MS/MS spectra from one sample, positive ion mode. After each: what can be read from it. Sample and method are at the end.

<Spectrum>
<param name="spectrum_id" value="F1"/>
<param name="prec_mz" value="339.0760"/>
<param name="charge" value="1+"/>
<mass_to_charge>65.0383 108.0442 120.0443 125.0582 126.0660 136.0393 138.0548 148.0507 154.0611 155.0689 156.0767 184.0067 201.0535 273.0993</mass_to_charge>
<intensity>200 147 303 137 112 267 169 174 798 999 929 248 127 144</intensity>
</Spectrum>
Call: Likely formula C13H14N4O5S ([M+H]+, ion C13H15N4O5S+). Confidence 1.00. Observed at 362 s.
Assigned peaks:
- 184.0067 C7H6NO3S+
- 156.0767 C6H10N3O2+
- 154.0611 C6H8N3O2+
- 148.0507 C7H6N3O+
- 138.0548 C7H8NO2+
- 136.0393 C7H6NO2+
- 126.0660 C5H8N3O+
- 125.0582 C5H7N3O+•
- 120.0443 C7H6NO+
- 108.0442 C6H6NO+
- 65.0383 C5H5+
Possible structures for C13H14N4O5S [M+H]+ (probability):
- COc1cc(NS(=O)(=O)c2ccc(NC=O)cc2)nc(OC)n1 (0.49)
- COc1cc(OC)nc(NS(=O)(=O)c2ccc(NC=O)cc2)n1 (in silico) (0.06)
- other (0.45)

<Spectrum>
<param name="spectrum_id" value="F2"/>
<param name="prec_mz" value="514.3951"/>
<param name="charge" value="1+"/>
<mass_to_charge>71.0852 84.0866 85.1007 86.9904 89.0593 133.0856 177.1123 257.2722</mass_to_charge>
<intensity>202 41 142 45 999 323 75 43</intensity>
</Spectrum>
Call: Likely formula C25H52O9 ([M+NH4]+, ion C25H56NO9+). Confidence 0.94. Observed at 681 s.
Assigned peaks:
- 177.1123 C8H17O4+
- 133.0856 C6H13O3+
- 89.0593 C4H9O2+
- 85.1007 C6H13+
- 71.0852 C5H11+
Possible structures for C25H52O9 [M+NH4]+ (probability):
- CCCCCCCCCOCCOCCOCCOCCOCCOCCOCCOCCO (0.46)
- CC(C)CCCCCCOCCOCCOCCOCCOCCOCCOCCOCCO (in silico) (0.03)
- other (0.51)

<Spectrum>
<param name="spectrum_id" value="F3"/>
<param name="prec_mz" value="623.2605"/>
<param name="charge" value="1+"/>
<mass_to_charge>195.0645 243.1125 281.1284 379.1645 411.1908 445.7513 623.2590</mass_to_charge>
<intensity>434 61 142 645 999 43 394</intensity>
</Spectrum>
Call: Likely formula C33H38N2O10 ([M+H]+, ion C33H39N2O10+). Confidence 0.96. Observed at 437 s.
Assigned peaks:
- 623.2590 C33H39N2O10+ precursor
- 411.1908 C23H27N2O5+
- 379.1645 C22H23N2O4+
- 281.1284 C17H17N2O2+
- 243.1125 C14H15N2O2+
- 195.0645 C10H11O4+
Possible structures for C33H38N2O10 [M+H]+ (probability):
- COC(=O)C1C2CC3c4[nH]c5cc(OC)c(O)cc5c4C=CN3CC2CC(OC(=O)c2cc(OC)c(OC)c(OC)c2)C1OC (in silico) (0.05)
- COC(=O)C1C2CC3c4[nH]c5cc(OC)cc(O)c5c4C=CN3CC2CC(OC(=O)c2cc(OC)c(OC)c(OC)c2)C1OC (in silico) (0.03)
- COC(=O)C1C2CC3c4[nH]c5c(O)c(OC)ccc5c4C=CN3CC2CC(OC(=O)c2cc(OC)c(OC)c(OC)c2)C1OC (in silico) (0.03)
- other (0.89)

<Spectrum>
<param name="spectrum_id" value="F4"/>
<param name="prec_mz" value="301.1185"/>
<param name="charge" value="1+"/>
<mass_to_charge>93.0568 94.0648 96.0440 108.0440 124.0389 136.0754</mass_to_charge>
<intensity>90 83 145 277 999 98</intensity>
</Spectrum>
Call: Likely formula C16H16N2O4 ([M+H]+, ion C16H17N2O4+). Class: Benzene and substituted derivatives. Confidence 0.96. Observed at 268 s.
Assigned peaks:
- 136.0754 C8H10NO+
- 124.0389 C6H6NO2+
- 108.0440 C6H6NO+
- 96.0440 C5H6NO+
- 94.0648 C6H8N+
Possible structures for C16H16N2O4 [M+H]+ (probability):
- N-[4-(5-acetamido-2-hydroxyphenoxy)phenyl]acetamide, CC(=O)Nc1ccc(Oc2cc(NC(C)=O)ccc2O)cc1 (0.17)
- N-[4-(4-acetamido-2-hydroxyphenoxy)phenyl]acetamide, CC(=O)Nc1ccc(Oc2ccc(NC(C)=O)cc2O)cc1 (0.13)
- CC(=O)Nc1ccc(Oc2ccc(NC(C)=O)c(O)c2)cc1 (in silico) (0.03)
- other (0.67)

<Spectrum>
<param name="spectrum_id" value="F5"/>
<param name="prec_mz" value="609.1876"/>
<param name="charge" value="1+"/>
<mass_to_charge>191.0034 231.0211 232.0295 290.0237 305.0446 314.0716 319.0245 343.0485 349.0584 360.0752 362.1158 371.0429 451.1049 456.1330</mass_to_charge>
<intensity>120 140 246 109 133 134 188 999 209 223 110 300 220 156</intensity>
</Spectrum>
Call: Unknown. Observed at 320 s.

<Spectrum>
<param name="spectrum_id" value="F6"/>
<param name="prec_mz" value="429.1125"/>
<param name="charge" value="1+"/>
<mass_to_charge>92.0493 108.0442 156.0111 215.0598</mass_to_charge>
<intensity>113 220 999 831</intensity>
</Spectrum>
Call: Composition C14H21N8O4S2+; not identified further. Confidence 0.98. Observed at 74 s.
Assigned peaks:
- 215.0598 C7H11N4O2S+
- 156.0111 C6H6NO2S+
- 108.0442 C6H6NO+
- 92.0493 C6H6N+

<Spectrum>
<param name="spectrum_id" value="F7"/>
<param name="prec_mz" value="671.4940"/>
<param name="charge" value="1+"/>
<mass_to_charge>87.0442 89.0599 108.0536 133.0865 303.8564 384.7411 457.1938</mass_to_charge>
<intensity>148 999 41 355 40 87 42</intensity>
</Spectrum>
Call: Likely formula C34H70O12 ([M+H]+, ion C34H71O12+). Confidence 0.96. Observed at 811 s.
Assigned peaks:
- 133.0865 C6H13O3+
- 89.0599 C4H9O2+
- 87.0442 C4H7O2+
Possible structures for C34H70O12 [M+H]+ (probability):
- CCCCCCCCCCCCOCCOCCOCCOCCOCCOCCOCCOCCOCCOCCOCCO (0.46)
- other (0.54)

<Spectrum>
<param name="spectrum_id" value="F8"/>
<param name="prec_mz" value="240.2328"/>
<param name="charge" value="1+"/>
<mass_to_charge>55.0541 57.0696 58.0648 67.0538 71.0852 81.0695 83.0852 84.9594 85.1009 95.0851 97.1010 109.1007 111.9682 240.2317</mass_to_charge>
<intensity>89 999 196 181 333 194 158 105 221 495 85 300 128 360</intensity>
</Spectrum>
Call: Composition C15H30NO+; not identified further. Confidence 1.00. Observed at 544 s.
Assigned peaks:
- 240.2317 C15H30NO+ precursor
- 109.1007 C8H13+
- 97.1010 C7H13+
- 95.0851 C7H11+
- 85.1009 C6H13+
- 83.0852 C6H11+
- 81.0695 C6H9+
- 71.0852 C5H11+
- 67.0538 C5H7+
- 58.0648 C3H8N+
- 57.0696 C4H9+
- 55.0541 C4H7+
Possible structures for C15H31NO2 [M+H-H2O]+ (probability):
- Lauric isopropanolamide, CCCCCCCCCCCC(=O)NCC(C)O (0.15)
- N-(3-hydroxypropyl)dodecanamide, CCCCCCCCCCCC(=O)NCCCO (0.08)
- other (0.77)

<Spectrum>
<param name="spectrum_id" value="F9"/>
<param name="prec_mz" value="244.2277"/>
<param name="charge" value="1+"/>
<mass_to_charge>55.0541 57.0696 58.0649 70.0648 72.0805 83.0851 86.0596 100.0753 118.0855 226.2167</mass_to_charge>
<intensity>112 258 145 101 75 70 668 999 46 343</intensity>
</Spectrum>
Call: Likely formula C14H29NO2 ([M+H]+, ion C14H30NO2+). Confidence 0.96. Observed at 467 s.
Assigned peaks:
- 226.2167 C14H28NO+ (loss of H2O)
- 118.0855 C5H12NO2+
- 100.0753 C5H10NO+
- 86.0596 C4H8NO+
- 83.0851 C6H11+
- 72.0805 C4H10N+
- 70.0648 C4H8N+
- 58.0649 C3H8N+
- 57.0696 C4H9+
- 55.0541 C4H7+

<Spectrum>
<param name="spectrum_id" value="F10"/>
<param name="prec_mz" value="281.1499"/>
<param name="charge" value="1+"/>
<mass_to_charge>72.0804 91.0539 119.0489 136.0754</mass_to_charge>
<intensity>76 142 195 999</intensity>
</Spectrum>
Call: [M+H]+ of C14H20N2O4: Tyrosyl-Valine, CC(C)C(NC(=O)C(N)Cc1ccc(O)cc1)C(=O)O, or an isomer much like it. Confidence 1.00. Observed at 220 s.
Assigned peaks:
- 136.0754 C8H10NO+
- 119.0489 C8H7O+
- 91.0539 C7H7+
- 72.0804 C4H10N+
Possible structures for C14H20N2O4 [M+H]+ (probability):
- Tyrosyl-Valine, CC(C)C(NC(=O)C(N)Cc1ccc(O)cc1)C(=O)O (1.00)
- other (0.00)

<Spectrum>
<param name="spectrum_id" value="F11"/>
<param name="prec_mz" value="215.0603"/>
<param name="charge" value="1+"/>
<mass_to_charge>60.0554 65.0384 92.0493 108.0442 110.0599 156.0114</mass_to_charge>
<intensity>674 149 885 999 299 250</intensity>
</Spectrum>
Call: Level 2: sulfaguanidine | C7H10N4O2S | [M+H]+ | NC(N)=NS(=O)(=O)c1ccc(N)cc1. Observed at 74 s.
Assigned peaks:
- 156.0114 C6H6NO2S+ (loss of CH5N3)
- 110.0599 C6H8NO+
- 108.0442 C6H6NO+
- 92.0493 C6H6N+
- 65.0384 C5H5+

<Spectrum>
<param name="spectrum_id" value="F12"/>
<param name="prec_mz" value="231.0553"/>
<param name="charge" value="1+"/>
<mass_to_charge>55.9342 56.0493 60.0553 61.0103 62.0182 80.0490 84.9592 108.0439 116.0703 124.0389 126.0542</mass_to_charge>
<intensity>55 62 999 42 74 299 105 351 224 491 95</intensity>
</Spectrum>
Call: Likely formula C7H10N4O3S ([M+H]+, ion C7H11N4O3S+). Confidence 1.00. Observed at 67 s.
Assigned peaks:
- 126.0542 C6H8NO2+
- 124.0389 C6H6NO2+
- 116.0703 C5H10NO2+
- 108.0439 C6H6NO+
- 80.0490 C5H6N+
- 61.0103 C2H5S+
- 56.0493 C3H6N+
Possible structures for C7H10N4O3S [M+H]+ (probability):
- N=C(N)NS(=O)(=O)c1ccc(N)cc1O (in silico) (0.12)
- other (0.88)

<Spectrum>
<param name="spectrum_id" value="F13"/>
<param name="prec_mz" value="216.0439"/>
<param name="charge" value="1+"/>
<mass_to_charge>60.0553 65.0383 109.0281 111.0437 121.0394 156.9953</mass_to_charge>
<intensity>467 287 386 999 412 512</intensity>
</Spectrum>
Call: Likely formula C7H9N3O3S ([M+H]+, ion C7H10N3O3S+). Confidence 0.87. Observed at 99 s.
Assigned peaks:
- 156.9953 C6H5O3S+ (loss of CH5N3)
- 121.0394 C6H5N2O+ (loss of CH5NO2S)
- 111.0437 C6H7O2+
- 109.0281 C6H5O2+
- 65.0383 C5H5+
Possible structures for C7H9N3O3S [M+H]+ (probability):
- Sulfacarbamide, NC(=O)NS(=O)(=O)c1ccc(N)cc1 (0.21)
- other (0.79)

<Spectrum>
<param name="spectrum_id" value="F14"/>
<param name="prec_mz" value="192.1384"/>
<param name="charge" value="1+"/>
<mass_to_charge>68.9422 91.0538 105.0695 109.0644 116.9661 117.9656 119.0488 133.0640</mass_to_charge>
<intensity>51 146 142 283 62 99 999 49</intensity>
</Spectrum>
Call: Composition C12H18NO+; not identified further. Confidence 1.00. Observed at 492 s.
Assigned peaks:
- 133.0640 C9H9O+ (loss of C3H9N)
- 119.0488 C8H7O+ (loss of C4H11N)
- 109.0644 C7H9O+ (loss of C5H9N)
- 105.0695 C8H9+ (loss of C4H9NO)
- 91.0538 C7H7+

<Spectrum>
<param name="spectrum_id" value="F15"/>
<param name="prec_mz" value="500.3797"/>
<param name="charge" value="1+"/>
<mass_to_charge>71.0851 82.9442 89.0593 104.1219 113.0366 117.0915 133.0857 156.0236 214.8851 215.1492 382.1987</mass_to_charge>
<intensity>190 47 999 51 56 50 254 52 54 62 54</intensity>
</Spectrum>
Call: Likely formula C24H50O9 ([M+NH4]+, ion C24H54NO9+). Confidence 0.96. Observed at 629 s.
Assigned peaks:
- 133.0857 C6H13O3+
- 117.0915 C6H13O2+
- 89.0593 C4H9O2+
- 71.0851 C5H11+
Possible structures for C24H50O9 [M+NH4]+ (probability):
- CCCCCCCCOCCOCCOCCOCCOCCOCCOCCOCCO (0.30)
- CCCCC(CC)COCCOCCOCCOCCOCCOCCOCCOCCO (0.03)
- other (0.67)

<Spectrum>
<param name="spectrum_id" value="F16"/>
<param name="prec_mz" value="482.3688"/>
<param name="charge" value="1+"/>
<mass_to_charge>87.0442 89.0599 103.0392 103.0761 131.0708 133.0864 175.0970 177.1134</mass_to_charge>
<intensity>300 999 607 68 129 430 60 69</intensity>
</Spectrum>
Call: Likely formula C24H48O8 ([M+NH4]+, ion C24H52NO8+). Confidence 0.99. Observed at 811 s.
Assigned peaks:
- 175.0970 C8H15O4+
- 133.0864 C6H13O3+
- 131.0708 C6H11O3+
- 103.0761 C5H11O2+
- 103.0392 C4H7O3+
- 89.0599 C4H9O2+
- 87.0442 C4H7O2+

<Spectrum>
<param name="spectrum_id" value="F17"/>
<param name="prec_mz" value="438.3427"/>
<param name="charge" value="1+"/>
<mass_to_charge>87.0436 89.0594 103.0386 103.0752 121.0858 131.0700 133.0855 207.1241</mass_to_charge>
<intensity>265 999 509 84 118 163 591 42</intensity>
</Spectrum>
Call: Likely formula C22H44O7 ([M+NH4]+, ion C22H48NO7+). Confidence 0.95. Observed at 817 s.
Assigned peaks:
- 133.0855 C6H13O3+
- 131.0700 C6H11O3+
- 121.0858 C5H13O3+
- 103.0752 C5H11O2+
- 103.0386 C4H7O3+
- 89.0594 C4H9O2+
- 87.0436 C4H7O2+
Possible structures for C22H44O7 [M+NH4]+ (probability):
- CCCCCCCCCCCCOC(=O)COCCOCCOCCOCCO (in silico) (0.12)
- 3,6,9,12,15-Pentaoxaheptacosanoicacid, CCCCCCCCCCCCOCCOCCOCCOCCOCC(=O)O (0.05)
- other (0.83)

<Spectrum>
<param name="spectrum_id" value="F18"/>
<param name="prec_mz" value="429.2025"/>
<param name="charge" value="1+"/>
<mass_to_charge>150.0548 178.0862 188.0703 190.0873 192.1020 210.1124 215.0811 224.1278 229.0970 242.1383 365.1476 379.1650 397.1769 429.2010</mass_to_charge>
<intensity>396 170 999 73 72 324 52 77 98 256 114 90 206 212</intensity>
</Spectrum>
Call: Likely formula C23H28N2O6 ([M+H]+, ion C23H29N2O6+). Confidence 0.97. Observed at 401 s.
Assigned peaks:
- 429.2010 C23H29N2O6+ precursor
- 397.1769 C22H25N2O5+ (loss of CH4O)
- 379.1650 C22H23N2O4+ (loss of CH6O2)
- 365.1476 C21H21N2O4+ (loss of C2H8O2)
- 242.1383 C12H20NO4+
- 229.0970 C13H13N2O2+
- 224.1278 C12H18NO3+
- 215.0811 C12H11N2O2+
- 210.1124 C11H16NO3+
- 192.1020 C11H14NO2+
- 188.0703 C11H10NO2+
- 178.0862 C10H12NO2+
- 150.0548 C8H8NO2+

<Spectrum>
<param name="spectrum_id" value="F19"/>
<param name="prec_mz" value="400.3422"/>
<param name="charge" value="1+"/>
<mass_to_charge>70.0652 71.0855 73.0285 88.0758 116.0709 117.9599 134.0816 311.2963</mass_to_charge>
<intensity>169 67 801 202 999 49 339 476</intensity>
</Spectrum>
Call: Composition C23H46NO4+; not identified further. Confidence 1.00. Observed at 781 s.
Assigned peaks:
- 134.0816 C5H12NO3+
- 116.0709 C5H10NO2+
- 88.0758 C4H10NO+
- 73.0285 C3H5O2+
- 71.0855 C5H11+
- 70.0652 C4H8N+

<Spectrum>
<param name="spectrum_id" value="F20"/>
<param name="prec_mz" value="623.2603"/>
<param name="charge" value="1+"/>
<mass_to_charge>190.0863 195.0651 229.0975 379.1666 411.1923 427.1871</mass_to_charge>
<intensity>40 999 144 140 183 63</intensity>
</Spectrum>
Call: Likely formula C33H38N2O10 ([M+H]+, ion C33H39N2O10+). Confidence 0.97. Observed at 401 s.
Assigned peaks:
- 379.1666 C27H23O2+
- 229.0975 C13H13N2O2+
- 195.0651 C10H11O4+
- 190.0863 C11H12NO2+

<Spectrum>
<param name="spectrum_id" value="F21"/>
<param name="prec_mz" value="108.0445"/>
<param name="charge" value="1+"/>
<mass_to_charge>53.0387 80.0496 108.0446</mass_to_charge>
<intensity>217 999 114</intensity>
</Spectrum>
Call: Composition C6H6NO+; not identified further. Confidence 1.00. Observed at 146 s.
Assigned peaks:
- 108.0446 C6H6NO+ precursor
- 80.0496 C5H6N+ (loss of CO)
- 53.0387 C4H5+ (loss of C2HNO)

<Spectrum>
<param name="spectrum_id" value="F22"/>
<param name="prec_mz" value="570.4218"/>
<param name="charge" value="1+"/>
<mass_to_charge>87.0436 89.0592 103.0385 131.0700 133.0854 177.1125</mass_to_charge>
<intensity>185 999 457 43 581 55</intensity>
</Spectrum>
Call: Likely formula C28H56O10 ([M+NH4]+, ion C28H60NO10+). Confidence 0.97. Observed at 809 s.
Assigned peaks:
- 177.1125 C8H17O4+
- 133.0854 C6H13O3+
- 131.0700 C6H11O3+
- 103.0385 C4H7O3+
- 89.0592 C4H9O2+
- 87.0436 C4H7O2+
Possible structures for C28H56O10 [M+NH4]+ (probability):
- CCCCCCCCCCCCOC(=O)COCCOCCOCCOCCOCCOCCOCCO (in silico) (0.12)
- CCCCCCCCCCCCOCCOCCOCCOCCOCCOCCOCCOCC(=O)O (0.05)
- other (0.83)

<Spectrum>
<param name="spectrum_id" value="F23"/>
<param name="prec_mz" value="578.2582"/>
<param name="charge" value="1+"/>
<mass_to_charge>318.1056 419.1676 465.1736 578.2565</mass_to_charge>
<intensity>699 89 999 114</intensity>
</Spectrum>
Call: [M+Na]+ of C28H37N5O7: Leu-enkephalin, CC(C)CC(NC(=O)C(Cc1ccccc1)NC(=O)CNC(=O)CNC(=O)C(N)Cc1ccc(O)cc1)C(=O)O, or an isomer much like it. Class: Polypeptides. This ion alone may not settle the call. Confidence 0.93. Observed at 320 s.

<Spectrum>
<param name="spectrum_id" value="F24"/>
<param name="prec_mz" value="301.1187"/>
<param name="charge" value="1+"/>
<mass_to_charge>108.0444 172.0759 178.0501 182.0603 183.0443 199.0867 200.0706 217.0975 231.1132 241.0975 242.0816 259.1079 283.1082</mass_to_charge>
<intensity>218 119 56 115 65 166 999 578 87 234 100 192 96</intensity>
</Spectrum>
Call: Composition C16H17N2O4+; not identified further. Confidence 0.98. Observed at 215 s.
Assigned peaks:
- 283.1082 C16H15N2O3+ (loss of H2O)
- 259.1079 C14H15N2O3+ (loss of C2H2O)
- 242.0816 C14H12NO3+ (loss of C2H5NO)
- 241.0975 C14H13N2O2+ (loss of C2H4O2)
- 231.1132 C13H15N2O2+ (loss of C3H2O2)
- 217.0975 C12H13N2O2+ (loss of C4H4O2)
- 200.0706 C12H10NO2+
- 199.0867 C12H11N2O+
- 183.0443 C12H7O2+
- 182.0603 C12H8NO+
- 178.0501 C9H8NO3+
- 172.0759 C11H10NO+
- 108.0444 C6H6NO+

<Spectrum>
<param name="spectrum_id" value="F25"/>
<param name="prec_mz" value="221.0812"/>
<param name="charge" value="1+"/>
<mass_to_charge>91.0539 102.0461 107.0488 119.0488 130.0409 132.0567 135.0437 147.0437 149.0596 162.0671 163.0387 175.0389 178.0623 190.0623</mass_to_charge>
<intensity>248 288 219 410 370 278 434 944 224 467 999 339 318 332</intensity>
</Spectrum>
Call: Composition C12H13O4+; not identified further. Confidence 1.00. Observed at 49 s.
Assigned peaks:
- 190.0623 C11H10O3+•
- 178.0623 C10H10O3+•
- 175.0389 C10H7O3+ (loss of C2H6O)
- 163.0387 C9H7O3+ (loss of C3H6O)
- 162.0671 C10H10O2+•
- 149.0596 C9H9O2+ (loss of C3H4O2)
- 147.0437 C9H7O2+ (loss of C3H6O2)
- 135.0437 C8H7O2+ (loss of C4H6O2)
- 132.0567 C9H8O+•
- 130.0409 C9H6O+•
- 119.0488 C8H7O+
- 107.0488 C7H7O+
- 102.0461 C8H6+•
- 91.0539 C7H7+

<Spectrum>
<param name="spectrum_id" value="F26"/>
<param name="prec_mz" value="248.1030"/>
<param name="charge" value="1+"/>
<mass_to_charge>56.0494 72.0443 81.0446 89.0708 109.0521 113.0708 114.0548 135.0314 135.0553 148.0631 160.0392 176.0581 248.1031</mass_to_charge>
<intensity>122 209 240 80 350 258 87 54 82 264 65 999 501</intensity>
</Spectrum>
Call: Likely formula C12H13N3O3 ([M+H]+, ion C12H14N3O3+). Confidence 1.00. Observed at 220 s.
Assigned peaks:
- 248.1031 C12H14N3O3+ precursor
- 176.0581 C9H8N2O2+•
- 160.0392 C9H6NO2+ (loss of C3H8N2O)
- 148.0631 C8H8N2O+•
- 135.0553 C7H7N2O+
- 114.0548 C5H8NO2+
- 113.0708 C5H9N2O+
- 109.0521 C6H7NO+•
- 89.0708 C3H9N2O+
- 81.0446 C4H5N2+
- 72.0443 C3H6NO+
- 56.0494 C3H6N+

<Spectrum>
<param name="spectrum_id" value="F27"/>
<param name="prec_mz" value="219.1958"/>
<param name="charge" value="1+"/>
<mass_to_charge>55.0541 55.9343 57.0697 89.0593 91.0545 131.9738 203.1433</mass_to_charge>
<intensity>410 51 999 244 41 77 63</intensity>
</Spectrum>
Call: Likely formula C12H26O3 ([M+H]+, ion C12H27O3+). Confidence 0.98. Observed at 652 s.
Assigned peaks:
- 57.0697 C4H9+
- 55.0541 C4H7+
Possible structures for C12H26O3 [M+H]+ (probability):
- 1-[2-(2-butoxyethoxy)ethoxy]butane, CCCCOCCOCCOCCCC (0.16)
- 2-(2-octoxyethoxy)ethanol, CCCCCCCCOCCOCCO (0.03)
- other (0.81)

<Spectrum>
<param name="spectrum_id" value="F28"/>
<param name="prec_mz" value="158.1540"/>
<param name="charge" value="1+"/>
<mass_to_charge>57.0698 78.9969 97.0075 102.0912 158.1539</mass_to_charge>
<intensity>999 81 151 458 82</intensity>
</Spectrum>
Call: Likely formula C9H19NO ([M+H]+, ion C9H20NO+). Confidence 0.92. Observed at 510 s.
Assigned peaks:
- 158.1539 C9H20NO+ precursor
- 102.0912 C5H12NO+ (loss of C4H8)
- 57.0698 C4H9+

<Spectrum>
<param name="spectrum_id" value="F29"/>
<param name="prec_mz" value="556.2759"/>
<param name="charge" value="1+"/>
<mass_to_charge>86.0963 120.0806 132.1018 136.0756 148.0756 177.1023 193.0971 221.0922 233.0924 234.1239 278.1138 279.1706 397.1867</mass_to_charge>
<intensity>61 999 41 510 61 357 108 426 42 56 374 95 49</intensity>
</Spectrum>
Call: C28H37N5O7, seen as [M+H]+. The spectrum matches Leu-enkephalin, CC(C)CC(NC(=O)C(Cc1ccccc1)NC(=O)CNC(=O)CNC(=O)C(N)Cc1ccc(O)cc1)C(=O)O (MSI level 2). Stereochemistry is not determined. Observed at 320 s.
Assigned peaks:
- 397.1867 C21H25N4O4+
- 279.1706 C15H23N2O3+
- 278.1138 C13H16N3O4+
- 234.1239 C12H16N3O2+
- 233.0924 C12H13N2O3+
- 221.0922 C11H13N2O3+
- 193.0971 C10H13N2O2+
- 177.1023 C10H13N2O+
- 148.0756 C9H10NO+
- 136.0756 C8H10NO+
- 132.1018 C6H14NO2+
- 120.0806 C8H10N+
- 86.0963 C5H12N+

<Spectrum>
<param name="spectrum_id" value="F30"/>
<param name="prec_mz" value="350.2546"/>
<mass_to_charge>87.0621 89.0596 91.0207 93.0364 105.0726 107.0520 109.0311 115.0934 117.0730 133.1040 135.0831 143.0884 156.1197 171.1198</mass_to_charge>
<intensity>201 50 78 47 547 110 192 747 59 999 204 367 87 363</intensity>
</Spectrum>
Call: No confident match or formula. Observed at 620 s.

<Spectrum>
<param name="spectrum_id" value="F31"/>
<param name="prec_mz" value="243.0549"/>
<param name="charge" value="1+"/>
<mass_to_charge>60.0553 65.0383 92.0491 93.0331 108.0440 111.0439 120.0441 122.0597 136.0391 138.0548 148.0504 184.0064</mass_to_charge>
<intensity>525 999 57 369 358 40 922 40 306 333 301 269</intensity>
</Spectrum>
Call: Level 3: related to the [M+H]+ ion of sulfaguanidine, NC(N)=NS(=O)(=O)c1ccc(N)cc1, with +CO (+27.9949 Da). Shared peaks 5, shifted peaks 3. Formula C8H10N4O3S, [M+H]+. The formula is firmer than the structure. Observed at 96 s.
Assigned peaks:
- 184.0064 C7H6NO3S+ (loss of CH5N3)
- 148.0504 C7H6N3O+ (loss of CH5NO2S)
- 138.0548 C7H8NO2+
- 136.0391 C7H6NO2+
- 120.0441 C7H6NO+
- 111.0439 C6H7O2+
- 108.0440 C6H6NO+
- 93.0331 C6H5O+
- 92.0491 C6H6N+
- 65.0383 C5H5+

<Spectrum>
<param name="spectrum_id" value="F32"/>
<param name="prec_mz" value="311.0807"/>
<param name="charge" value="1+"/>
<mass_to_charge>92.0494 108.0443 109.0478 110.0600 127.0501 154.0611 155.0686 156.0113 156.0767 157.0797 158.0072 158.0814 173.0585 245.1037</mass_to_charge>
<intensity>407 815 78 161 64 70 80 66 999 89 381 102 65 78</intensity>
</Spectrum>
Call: C12H14N4O4S, [M+H]+: Sulfadimethoxine or an isomer (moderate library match). n1c(NS(=O)(=O)c2ccc(N)cc2)cc(OC)nc1OC Ambiguous: Sulfadoxine (COc1ncnc(NS(=O)(=O)c2ccc(N)cc2)c1OC) fits too. Observed at 377 s.
Assigned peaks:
- 245.1037 C12H13N4O2+ (loss of H2O2S)
- 156.0767 C6H10N3O2+
- 156.0113 C6H6NO2S+
- 154.0611 C6H8N3O2+
- 127.0501 C5H7N2O2+
- 110.0600 C6H8NO+
- 108.0443 C6H6NO+
- 92.0494 C6H6N+

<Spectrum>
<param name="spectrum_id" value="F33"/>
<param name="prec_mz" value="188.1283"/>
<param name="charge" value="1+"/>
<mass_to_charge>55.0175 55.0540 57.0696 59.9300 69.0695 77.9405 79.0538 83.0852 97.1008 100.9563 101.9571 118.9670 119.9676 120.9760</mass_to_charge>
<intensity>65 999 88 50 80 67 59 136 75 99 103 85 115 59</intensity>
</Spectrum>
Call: Composition C9H18NO3+; not identified further. Confidence 1.00. Observed at 808 s.
Assigned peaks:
- 97.1008 C7H13+ (loss of C2H5NO3)
- 83.0852 C6H11+
- 79.0538 C6H7+
- 69.0695 C5H9+
- 57.0696 C4H9+
- 55.0540 C4H7+
- 55.0175 C3H3O+

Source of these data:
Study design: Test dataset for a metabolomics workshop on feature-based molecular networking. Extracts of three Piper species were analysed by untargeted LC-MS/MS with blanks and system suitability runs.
Sample: run type: standard; method: Orbitrap ID-X, LC-MS/MS
Dataset: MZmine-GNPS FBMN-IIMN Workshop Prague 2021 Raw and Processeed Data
